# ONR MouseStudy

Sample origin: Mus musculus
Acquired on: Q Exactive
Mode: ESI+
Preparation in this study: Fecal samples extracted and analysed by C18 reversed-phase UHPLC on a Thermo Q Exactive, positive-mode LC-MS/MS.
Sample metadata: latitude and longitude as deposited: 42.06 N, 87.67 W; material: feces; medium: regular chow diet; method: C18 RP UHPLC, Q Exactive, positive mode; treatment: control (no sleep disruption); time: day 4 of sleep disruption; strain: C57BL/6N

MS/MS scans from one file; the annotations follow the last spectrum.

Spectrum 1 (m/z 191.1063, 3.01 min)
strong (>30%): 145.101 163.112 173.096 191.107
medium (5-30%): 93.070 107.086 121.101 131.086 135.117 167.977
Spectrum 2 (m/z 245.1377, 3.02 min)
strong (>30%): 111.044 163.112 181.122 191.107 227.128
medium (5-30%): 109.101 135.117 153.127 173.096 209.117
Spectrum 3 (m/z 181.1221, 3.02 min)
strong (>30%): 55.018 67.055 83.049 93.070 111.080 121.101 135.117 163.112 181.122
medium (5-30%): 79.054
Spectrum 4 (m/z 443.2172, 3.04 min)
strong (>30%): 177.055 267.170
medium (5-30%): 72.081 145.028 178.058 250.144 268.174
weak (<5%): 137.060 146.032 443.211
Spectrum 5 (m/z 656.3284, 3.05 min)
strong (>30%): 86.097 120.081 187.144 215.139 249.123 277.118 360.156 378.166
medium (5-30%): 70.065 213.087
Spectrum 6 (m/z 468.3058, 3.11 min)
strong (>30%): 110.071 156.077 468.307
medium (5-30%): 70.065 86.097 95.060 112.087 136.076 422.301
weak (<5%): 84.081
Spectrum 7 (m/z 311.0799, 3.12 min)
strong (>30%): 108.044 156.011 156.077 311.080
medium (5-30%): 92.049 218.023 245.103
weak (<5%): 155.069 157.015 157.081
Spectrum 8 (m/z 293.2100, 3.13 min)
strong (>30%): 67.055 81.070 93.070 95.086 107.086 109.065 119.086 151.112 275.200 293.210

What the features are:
1 (191.1063): Ion formula C12H15O2+; adduct and structure open.
Annotated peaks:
- 93.070: C7H9+ (loss of C5H6O2)
- 107.086: C8H11+ (loss of C4H4O2)
- 121.101: C9H13+ (loss of C3H2O2)
- 131.086: C10H11+ (loss of C2H4O2)
- 135.117: C10H15+ (loss of C2O2)
- 145.101: C11H13+ (loss of CH2O2)
- 163.112: C11H15O+ (loss of CO)
- 173.096: C12H13O+ (loss of H2O)
- 191.107: C12H15O2+ precursor
2 (245.1377): Ion C12H21O5+, likely [M+H]+ of C12H20O5; structure open.
Candidates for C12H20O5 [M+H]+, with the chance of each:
- 4-Oxododecanedioic acid, O=C(O)CCCCCCCC(=O)CCC(=O)O 0.18
- something else 0.82
Annotated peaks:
- 109.101: C8H13+ (loss of C4H8O5)
- 111.044: C6H7O2+ (loss of C6H14O3)
- 135.117: C10H15+ (loss of C2H6O5)
- 153.127: C10H17O+ (loss of C2H4O4)
- 163.112: C11H15O+ (loss of CH6O4)
- 173.096: C12H13O+ (loss of H8O4)
- 181.122: C11H17O2+ (loss of CH2O2 + H2O)
- 191.107: C12H15O2+ (loss of 3 H2O)
- 209.117: C12H17O3+ (loss of 2 H2O)
- 227.128: C12H19O4+ (loss of H2O)
3 (181.1221): Ion formula C11H17O2+; adduct and structure open. Co-elutes with 2, which gives this ion as a fragment: possibly formed in the source.
Annotated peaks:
- 55.018: C3H3O+ (loss of C8H14O)
- 67.055: C5H7+ (loss of C6H10O2)
- 79.054: C6H7+ (loss of C5H10O2)
- 83.049: C5H7O+ (loss of C6H10O)
- 93.070: C7H9+ (loss of C4H8O2)
- 111.080: C7H11O+ (loss of C4H6O)
- 121.101: C9H13+ (loss of C2H4O2)
- 135.117: C10H15+ (loss of CH2O2)
- 163.112: C11H15O+ (loss of H2O)
- 181.122: C11H17O2+ precursor
4 (443.2172): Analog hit: Diferuloyl putrescine | COc1cc(C=CC(=O)NCCCCNC(=O)C=Cc2ccc(O)c(OC)c2)ccc1O | [M+H]+ | delta +2.0157 | +H2. That gives C24H30N2O6 ([M+H]+). Reads as two more hydrogens (a reduced form). The link is tentative.
Annotated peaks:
- 145.028: C9H5O2+
- 177.055: C10H9O3+
- 250.144: C14H20NO3+ (loss of C10H11NO3)
- 267.170: C14H23N2O3+ (loss of C10H8O3)
5 (656.3284): Ion C33H46N5O9+, likely [M+H]+ of C33H45N5O9; structure open. Class: Carboxylic acids and derivatives.
Candidates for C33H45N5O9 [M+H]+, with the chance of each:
- CCC(C)C(NC(=O)C(NC(=O)C(CCC(=O)O)NC(=O)C(N)Cc1ccccc1)C(C)O)C(=O)NC(Cc1ccccc1)C(=O)O (in silico) 0.07
- CC(C)CC(NC(=O)C(NC(=O)C(CCC(=O)O)NC(=O)C(N)Cc1ccccc1)C(C)O)C(=O)NC(Cc1ccccc1)C(=O)O (in silico) 0.06
- something else 0.87
Annotated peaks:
- 70.065: C4H8N+
- 86.097: C5H12N+
- 120.081: C8H10N+
- 187.144: C9H19N2O2+
- 213.087: C9H13N2O4+
- 215.139: C10H19N2O3+
- 249.123: C13H17N2O3+
- 277.118: C14H17N2O4+
- 360.156: C18H22N3O5+
- 378.166: C18H24N3O6+
6 (468.3058): Ion C24H42N3O6+, likely [M+H]+ of C24H41N3O6; structure open. Class: Carboxylic acids and derivatives.
Annotated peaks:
- 70.065: C4H8N+
- 84.081: C5H10N+
- 86.097: C5H12N+
- 95.060: C5H7N2+
- 110.071: C5H8N3+
- 112.087: C5H10N3+
- 136.076: C8H10NO+
- 156.077: C6H10N3O2+
- 422.301: C23H40N3O4+ (loss of CH2O2)
- 468.307: C24H42N3O6+ precursor
7 (311.0799): C12H14N4O4S, seen as [M+H]+. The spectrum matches Sulfadimethoxine, COc1cc(NS(=O)(=O)c2ccc(N)cc2)nc(OC)n1 (MSI level 2). The isomer Sulfadoxine (COc1ncnc(NS(=O)(=O)c2ccc(N)cc2)c1OC) fits about as well.
Annotated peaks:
- 92.049: C6H6N+
- 108.044: C6H6NO+
- 156.011: C6H6NO2S+ (loss of C6H9N3O2)
- 156.077: C6H10N3O2+ (loss of C6H5NO2S)
- 218.023: C6H8N3O4S+ (loss of C6H7N)
- 245.103: C12H13N4O2+ (loss of H2O2S)
- 311.080: C12H15N4O4S+ precursor
8 (293.2100): Ion formula C18H29O3+; adduct and structure open.
Annotated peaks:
- 67.055: C5H7+
- 81.070: C6H9+
- 93.070: C7H9+
- 95.086: C7H11+ (loss of C11H18O3)
- 107.086: C8H11+ (loss of C10H18O3)
- 109.065: C7H9O+ (loss of C11H20O2)
- 119.086: C9H11+ (loss of C9H18O3)
- 151.112: C10H15O+ (loss of C8H14O2)
- 275.200: C18H27O2+ (loss of H2O)
- 293.210: C18H29O3+ precursor
